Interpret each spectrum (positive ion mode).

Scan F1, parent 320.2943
55.0119 13
69.0704 25 C5H9+
80.0497 211 C5H6N+
95.0850 16 C7H11+
95.9079 10
109.1008 16 C8H13+
124.1342 12
135.9415 12
262.1984 13
320.2946 999 C21H38NO+ precursor
Call: Composition C21H38NO+; not identified further. Confidence 0.97. Elutes at 311 s.

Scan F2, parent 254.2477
55.0546 44 C4H7+ (loss of C12H25NO)
56.0499 45 C3H6N+ (loss of C13H26O)
57.0704 25 C4H9+ (loss of C12H23NO)
67.0545 85 C5H7+ (loss of C11H25NO)
69.0702 27 C5H9+ (loss of C11H23NO)
71.0856 20 C5H11+ (loss of C11H21NO)
81.0702 42 C6H9+ (loss of C10H23NO)
83.0492 27 C5H7O+ (loss of C11H25N)
83.0858 44 C6H11+ (loss of C10H21NO)
93.0701 27 C7H9+ (loss of C9H23NO)
95.0854 86 C7H11+ (loss of C9H21NO)
97.1014 29 C7H13+ (loss of C9H19NO)
113.9108 20
121.1014 33 C9H13+ (loss of C7H19NO)
169.1330 22
211.0900 26
224.2372 94 C15H30N+ (loss of CH2O)
236.2379 105 C16H30N+ (loss of H2O)
254.2479 999 C16H32NO+ precursor
Call: Composition C16H32NO+; not identified further. Confidence 1.00. Elutes at 316 s.

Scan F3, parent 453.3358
81.0700 373 C6H9+
93.0698 225 C7H9+
95.0856 726 C7H11+
105.0700 151 C8H9+
107.0856 436 C8H11+
109.1012 999 C8H13+
119.0855 275 C9H11+
121.1012 695 C9H13+
123.1169 205 C9H15+
133.1011 394 C10H13+
135.1168 364 C10H15+
145.1014 301 C11H13+
147.1169 382 C11H15+
149.1324 343 C11H17+
159.1171 441 C12H15+
161.1327 329 C12H17+
163.1483 197 C12H19+
171.1171 132 C13H15+
173.1329 434 C13H17+
175.1479 230 C13H19+
177.1637 188 C13H21+
185.1325 240 C14H17+
187.1476 301 C14H19+
189.1640 214 C14H21+
191.1794 174 C14H23+
199.1480 188 C15H19+
201.1636 335 C15H21+
203.1797 609 C15H23+
213.1636 127 C16H21+
215.1791 261 C16H23+
217.1947 216 C16H25+
219.1379 155 C14H19O2+
233.1535 274 C15H21O2+
407.3324 118 C29H43O+ (loss of CH2O2)
435.3241 220
453.3374 974 C30H45O3+ precursor
Call: Composition C30H45O3+; not identified further. Confidence 1.00. Elutes at 317 s.

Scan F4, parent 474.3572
81.0702 40 C6H9+
100.0757 999 C5H10NO+
101.0599 70 C5H9O2+
107.0854 51 C8H11+
118.0862 234 C5H12NO2+
121.1011 50 C9H13+
200.1279 82 C10H18NO3+
201.1638 44 C15H21+
215.1793 59 C16H23+
321.2571 60
339.2689 96 C24H35O+ (loss of C5H13NO3)
456.3473 433 C29H46NO3+ (loss of H2O)
457.3504 42
474.3566 53 C29H48NO4+ precursor
Call: Composition C29H48NO4+; not identified further. Likely class: Steroids and steroid derivatives. Confidence 1.00. Elutes at 319 s.

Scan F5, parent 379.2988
55.8914 56
64.9298 69
81.0698 98 C6H9+
95.0854 158 C7H11+
109.1010 104 C8H13+
123.1162 77 C9H15+
159.1174 132 C12H15+
171.1183 108
185.0966 78 C13H13O+ (loss of C14H26)
185.7927 69
209.1327 108 C16H17+ (loss of C11H22O)
249.1641 174 C19H21+ (loss of C8H18O)
250.1705 161
253.1597 85 C18H21O+ (loss of C9H18)
267.1738 560 C19H23O+ (loss of C8H16)
297.2173 103
361.2886 385 C27H37+ (loss of H2O)
379.3005 999 C27H39O+ precursor
Call: Composition C27H39O+; not identified further. Confidence 1.00. Elutes at 320 s.

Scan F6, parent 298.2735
55.0547 54
60.0449 999 C2H6NO+
67.0547 79 C5H7+
69.0703 62 C5H9+
72.0448 48
79.0545 46 C6H7+
81.0701 129 C6H9+
83.0855 75 C6H11+
95.0856 138 C7H11+
97.1014 44 C7H13+
109.1013 49 C8H13+ (loss of C10H23NO2)
262.2542 47
268.2643 50
280.2635 200 C18H34NO+ (loss of H2O)
298.2740 659 C18H36NO2+ precursor
Call: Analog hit: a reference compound | CCCCCCCCCCCCCCCC(=O)NCC(C)O | [M+H]+ | delta -16.0313 | -CH4. Formula C18H35NO2, [M+H]+. Treat the relationship as a lead only. Elutes at 326 s.

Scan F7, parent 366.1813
76.9539 50
120.0808 909 C8H10N+
144.0805 96 C10H10N+
155.0255 57
202.0862 999 C12H12NO2+ (loss of C9H12N2O)
219.1135 287 C12H15N2O2+ (loss of C9H9NO)
Call: C21H24N3O3+; most likely C21H23N3O3 as [M+H]+. No structure assigned. Confidence 1.00. Elutes at 337 s.
Possible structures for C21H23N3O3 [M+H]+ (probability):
- COC(=O)C(Cc1c[nH]c2ccccc12)NC(=O)C(N)Cc1ccccc1: 11%
- not listed: 89%

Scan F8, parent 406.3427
83.0607 24 C4H7N2+
95.0603 112 C5H7N2+
95.0853 29 C7H11+
123.0442 26 C7H7O2+
137.0596 95 C8H9O2+
333.3263 515 C22H41N2+ (loss of C2H3NO2)
345.3272 58 C23H41N2+ (loss of CH3NO2)
360.3372 397 C23H42N3+ (loss of CH2O2)
362.3546 77 C23H44N3+ (loss of CO2)
406.3432 999 C24H44N3O2+ precursor
Call: C24H44N3O2+; most likely C24H43N3O2 as [M+H]+. No structure assigned. Confidence 0.96. Elutes at 351 s.

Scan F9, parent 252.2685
56.0500 591 C3H6N+ (loss of C14H28)
67.0546 343 C5H7+ (loss of C12H27N)
69.0703 34 C5H9+ (loss of C12H25N)
81.0702 148 C6H9+ (loss of C11H25N)
83.0857 63 C6H11+ (loss of C11H23N)
95.0856 180 C7H11+ (loss of C10H23N)
109.1014 73 C8H13+ (loss of C9H21N)
155.0858 31
197.1325 30
211.1477 34
252.2687 999 C17H34N+ precursor
Call: Composition C17H34N+; not identified further. Confidence 0.99. Elutes at 354 s.

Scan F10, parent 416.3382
60.0813 106 C3H10N+
85.0286 999 C4H5O2+
106.0503 94 C3H8NO3+
145.0497 85 C6H9O4+
145.0608 313
151.0756 53 C9H11O2+
416.3372 448 C23H46NO5+ precursor
Call: Fragments are those of a acylcarnitine. Mass fits CAR 16:0;O, C23H45NO5, as [M+H]+. Elutes at 357 s.

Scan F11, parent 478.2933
62.0605 439 C2H8NO+
67.0545 127 C5H7+
69.0702 41 C5H9+
81.0701 138 C6H9+
83.0857 43 C6H11+
86.0965 164
93.0700 64 C7H9+
95.0855 255 C7H11+
104.1069 323
107.0854 66 C8H11+
109.1012 58 C8H13+
121.1016 51 C9H13+
126.0224 51
155.0104 41 C3H8O5P+
181.0264 68 C5H10O5P+
306.2784 139 C20H36NO+ (loss of C3H9O6P)
337.2736 999 C21H37O3+ (loss of C2H8NO4P)
338.2769 62
Call: [M+H]+ of LPE 18:2, C23H44NO7P (rule-based lipid annotation). Elutes at 359 s.

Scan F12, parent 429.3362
65.0815 54
69.0703 97
81.0702 114 C6H9+
83.0857 99 C6H11+
95.0855 299 C7H11+
105.0702 103 C8H9+
107.0855 261 C8H11+
109.1015 247 C8H13+
121.1010 109 C9H13+
123.1169 106 C9H15+
131.0858 79 C10H11+
133.1014 102 C10H13+
135.1176 70 C10H15+
145.1020 140 C11H13+
147.1170 292 C11H15+
159.1168 372 C12H15+
161.1325 122 C12H17+
173.1327 88 C13H17+
175.1486 61 C13H19+
213.1638 231 C16H21+
227.1819 76
231.1761 58
253.1942 108 C19H25+ (loss of C9H20O3)
255.2117 78 C19H27+ (loss of C9H18O3)
303.2306 77
317.2482 107 C21H33O2+ (loss of C7H12O)
393.3156 62
411.3263 999 C28H43O2+ (loss of H2O)
429.3401 446 C28H45O3+ precursor
Call: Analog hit: Lithocholic acid | CC(CCC(=O)O)C1CCC2C3CCC4CC(O)CCC4(C)C3CCC12C | [M+H-2H2O]+ | delta +88.0524 | +C4H8O2. That gives C28H45O3+. Treat the relationship as a lead only. Elutes at 359 s.

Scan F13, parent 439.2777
64.9200 16
107.0855 18 C8H11+
110.0213 22 C3H5NNaO2+
121.1013 34 C9H13+
128.0320 235 C3H7NNaO3+
129.8757 20
133.1011 26 C10H13+
205.1577 20
231.0807 25
281.8163 18
352.2468 202 C18H35NNaO4+ (loss of C3H5NO2)
353.2493 29
392.8251 19
421.2662 113 C21H38N2NaO5+ (loss of H2O)
439.2780 999 C21H40N2NaO6+ precursor
Call: C21H40N2NaO6+; most likely C21H40N2O6 as [M+Na]+. No structure assigned. Likely class: Carboxylic acids and derivatives. Confidence 0.95. Elutes at 362 s.
Possible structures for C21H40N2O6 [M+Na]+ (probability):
- CCCCCCCCCCCCCC(O)CC(=O)NCC(=O)NC(CO)C(=O)O (in silico): 7%
- CC(C)CCCCCCCCCCC(O)CC(=O)NCC(=O)NC(CO)C(=O)O (in silico): 5%
- not listed: 88%

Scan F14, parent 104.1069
58.0657 55 C3H8N+ dimethyliminium
60.0813 197 C3H10N+ protonated trimethylamine
62.9295 87
79.0545 17
97.0079 65
104.1070 999 C5H14NO+ precursor
Call: [M]+ of C5H14NO: Choline, C[N+](C)(C)CCO. Likely class: Organonitrogen compounds. Confidence 0.92. Elutes at 363 s.
Possible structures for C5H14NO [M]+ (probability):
- Choline, C[N+](C)(C)CCO: 92%
- not listed: 8%

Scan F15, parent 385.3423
84.0809 999 C5H10N+
130.0863 115 C6H12NO2+
147.1130 65 C6H15N2O2+
322.3105 77 C21H40NO+ (loss of CH5NO2)
385.3437 155 C22H45N2O3+ precursor
Call: C22H45N2O3+; most likely C22H44N2O3 as [M+H]+. No structure assigned. Confidence 0.99. Elutes at 366 s.
Possible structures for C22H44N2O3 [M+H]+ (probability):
- 2-amino-6-(hexadecanoylamino)hexanoic acid, CCCCCCCCCCCCCCCC(=O)NCCCCC(N)C(=O)O: 18%
- Lys-C16:0, CCCCCCCCCCCCCCCC(=O)NC(CCCCN)C(=O)O: 12%
- not listed: 70%

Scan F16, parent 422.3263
60.0813 214 C3H10N+
67.0546 129 C5H7+
69.0701 61 C5H9+
81.0701 240 C6H9+
85.0286 999 C4H5O2+
93.0697 44 C7H9+
95.0855 189 C7H11+
107.0853 54 C8H11+
109.1013 87 C8H13+
121.1014 73 C9H13+
123.1166 45 C9H15+
133.1010 48 C10H13+
135.1165 56 C10H15+
144.1018 61 C7H14NO2+
159.1164 54 C12H15+
173.1322 53 C13H17+
201.1622 41
422.3252 562 C25H44NO4+ precursor
Call: Composition C25H44NO4+; not identified further. Likely class: Fatty Acyls. Confidence 1.00. Elutes at 370 s.

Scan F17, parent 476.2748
120.9661 127
176.9924 63 C3H7NaO5P+
195.0038 120 C3H9NaO6P+
205.0654 63
313.2733 356 C19H37O3+ (loss of C2H7NNaO4P)
415.2213 221 C19H37NaO6P+ (loss of C2H7NO)
433.2328 999 C19H39NaO7P+ (loss of C2H5N)
476.2780 141 C21H44NNaO7P+ precursor
Call: [M+Na]+ of LPE 16:0, C21H44NO7P; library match, given at the level the spectrum supports. Elutes at 370 s.

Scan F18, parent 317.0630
85.0285 61 C4H5O2+
97.0287 45 C5H5O2+
98.9842 999 H4O4P+
109.0284 374 C6H5O2+
127.0391 117 C6H7O3+ (loss of C3H11O7P)
171.0058 59 C3H8O6P+ (loss of C6H10O4)
173.0215 209 C3H10O6P+ (loss of C6H8O4)
207.0052 183 C6H8O6P+ (loss of C3H10O4)
Call: Composition C9H18O10P+; not identified further. Confidence 1.00. Elutes at 373 s.

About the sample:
Species: Mus musculus
MS platform: Q Exactive
Study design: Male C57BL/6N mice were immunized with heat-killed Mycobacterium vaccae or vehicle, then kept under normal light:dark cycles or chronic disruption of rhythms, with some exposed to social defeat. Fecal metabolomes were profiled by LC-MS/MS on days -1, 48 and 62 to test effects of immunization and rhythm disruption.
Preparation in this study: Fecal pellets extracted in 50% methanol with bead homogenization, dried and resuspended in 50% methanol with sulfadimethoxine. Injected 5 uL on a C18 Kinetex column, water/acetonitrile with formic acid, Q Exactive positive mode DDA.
Sample: latitude and longitude as deposited: 40.10 N, 107.25 W; treatment: heat-killed Mycobacterium vaccae immunization (vs vehicle); social defeat: SHC; method: C18 reverse phase, positive mode, Q Exactive; time: day -1; setting: chronic disruption of rhythms; strain: C57BL/6N; material: feces
Dataset: ONR Primary - Stool
Repository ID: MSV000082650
